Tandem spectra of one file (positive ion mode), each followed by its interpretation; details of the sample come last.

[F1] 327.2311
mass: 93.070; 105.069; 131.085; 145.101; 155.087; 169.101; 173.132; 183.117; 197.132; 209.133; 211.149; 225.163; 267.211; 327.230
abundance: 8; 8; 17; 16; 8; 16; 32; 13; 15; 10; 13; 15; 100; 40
assignment: C7H9+; C8H9+; -; -; -; -; C13H17+; -; C15H17+; C16H17+; C16H19+; C17H21+; C20H27+ (C2H4O2 lost); C22H31O2+ precursor
ID: Composition C22H31O2+; not identified further. Estimated probability 1.00. RT 1472 s.

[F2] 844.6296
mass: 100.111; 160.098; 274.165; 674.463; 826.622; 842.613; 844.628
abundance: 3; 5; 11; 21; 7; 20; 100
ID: No confident match or formula. RT 1238 s.

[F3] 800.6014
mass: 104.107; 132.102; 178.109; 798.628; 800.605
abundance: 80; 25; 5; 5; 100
assignment: C5H14NO+; C6H14NO2+; -; -; C48H82NO8+ precursor
ID: Tentative composition C48H82NO8+. RT 1322 s.

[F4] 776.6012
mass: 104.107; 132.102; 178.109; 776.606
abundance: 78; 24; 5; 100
assignment: C5H14NO+; C6H14NO2+; -; C46H82NO8+ precursor
ID: Tentative composition C46H82NO8+. RT 1350 s.

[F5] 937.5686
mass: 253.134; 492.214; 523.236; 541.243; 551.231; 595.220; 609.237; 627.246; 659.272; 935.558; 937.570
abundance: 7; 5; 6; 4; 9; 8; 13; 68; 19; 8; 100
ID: Unassigned. RT 1314 s.

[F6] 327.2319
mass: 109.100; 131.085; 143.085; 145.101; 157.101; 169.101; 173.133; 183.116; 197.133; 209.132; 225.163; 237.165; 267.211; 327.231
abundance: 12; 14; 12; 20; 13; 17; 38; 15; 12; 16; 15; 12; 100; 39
assignment: C8H13+; -; C11H11+; -; -; -; C13H17+; -; -; C16H17+; C17H21+; -; C20H27+ (C2H4O2 lost); C22H31O2+ precursor
ID: Composition C22H31O2+; not identified further. Estimated probability 1.00. RT 1473 s.

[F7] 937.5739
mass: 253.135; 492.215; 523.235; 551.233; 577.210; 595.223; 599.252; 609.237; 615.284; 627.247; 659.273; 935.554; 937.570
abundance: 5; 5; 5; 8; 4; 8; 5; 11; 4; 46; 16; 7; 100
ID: Not annotated. RT 1315 s.

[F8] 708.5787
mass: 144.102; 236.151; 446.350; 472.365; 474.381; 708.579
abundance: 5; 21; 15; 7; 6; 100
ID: Unassigned. RT 1349 s.

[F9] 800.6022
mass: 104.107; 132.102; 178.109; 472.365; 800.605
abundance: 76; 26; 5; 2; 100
assignment: C5H14NO+; C6H14NO2+; -; -; C48H82NO8+ precursor
ID: Tentative composition C48H82NO8+. RT 1312 s.

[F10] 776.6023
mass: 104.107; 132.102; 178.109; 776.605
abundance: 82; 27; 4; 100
assignment: C5H14NO+; C6H14NO2+; -; C46H82NO8+ precursor
ID: Tentative composition C46H82NO8+. RT 1349 s.

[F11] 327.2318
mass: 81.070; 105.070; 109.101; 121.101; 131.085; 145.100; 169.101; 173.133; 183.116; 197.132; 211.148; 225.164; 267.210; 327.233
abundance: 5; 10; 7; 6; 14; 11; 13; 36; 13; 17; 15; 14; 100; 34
assignment: C6H9+; C8H9+; C8H13+; -; -; -; -; C13H17+; -; C15H17+; C16H19+; C17H21+; C20H27+ (C2H4O2 lost); C22H31O2+ precursor
ID: Composition C22H31O2+; not identified further. Estimated probability 1.00. RT 1487 s.

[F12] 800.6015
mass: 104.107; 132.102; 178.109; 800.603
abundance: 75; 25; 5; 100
assignment: C5H14NO+; C6H14NO2+; -; C48H82NO8+ precursor
ID: Tentative composition C48H82NO8+. RT 1311 s.

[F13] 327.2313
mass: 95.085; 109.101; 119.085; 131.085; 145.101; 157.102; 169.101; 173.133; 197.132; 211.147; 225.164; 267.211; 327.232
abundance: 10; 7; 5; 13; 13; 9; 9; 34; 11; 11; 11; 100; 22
assignment: C7H11+; C8H13+; C9H11+; -; -; -; -; C13H17+; C15H17+; C16H19+; C17H21+; C20H27+ (C2H4O2 lost); C22H31O2+ precursor
ID: Composition C22H31O2+; not identified further. Estimated probability 1.00. RT 1502 s.

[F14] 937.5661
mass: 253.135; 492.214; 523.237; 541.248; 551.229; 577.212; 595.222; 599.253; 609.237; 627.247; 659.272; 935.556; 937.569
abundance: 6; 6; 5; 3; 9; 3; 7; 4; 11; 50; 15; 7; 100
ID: Unknown. RT 1317 s.

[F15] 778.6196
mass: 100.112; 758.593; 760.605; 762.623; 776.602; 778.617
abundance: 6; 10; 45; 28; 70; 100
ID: Unassigned. RT 1246 s.

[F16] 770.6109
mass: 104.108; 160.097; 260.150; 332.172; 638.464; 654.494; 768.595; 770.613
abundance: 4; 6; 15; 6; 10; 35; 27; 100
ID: Not annotated. RT 1233 s.

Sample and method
Organism: Dictyota menstrualis
Instrument: impact II
Preparation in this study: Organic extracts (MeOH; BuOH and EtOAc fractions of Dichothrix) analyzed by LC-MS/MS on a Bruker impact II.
Title: Sea Urchin Feeding studies
Keywords: cyanobacteria, algae, sea urchin, molassamide, dictyol B
Accession: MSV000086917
